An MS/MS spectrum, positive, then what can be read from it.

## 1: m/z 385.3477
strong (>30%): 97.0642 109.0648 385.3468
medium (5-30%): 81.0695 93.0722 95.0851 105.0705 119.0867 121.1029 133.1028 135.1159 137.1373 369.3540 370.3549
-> Fragments: 135.1159 C10H15+, 109.0648 C7H9O+, 105.0705 C8H9+, 97.0642 C6H9O+, 95.0851 C7H11+, 81.0695 C6H9+. Ion formula C27H45O+; adduct and structure open. Class: Steroids and steroid derivatives. Retention 8.9 min.

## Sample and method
Sample origin: Homo sapiens
Mass spectrometer: maXis
Material: feces (swab extract)
Extract: 90% ethanol
Method: RP C18 LC-MS/MS positive, maXis qTOF
Data set: AMG 500 antibiotics 09222016
Repository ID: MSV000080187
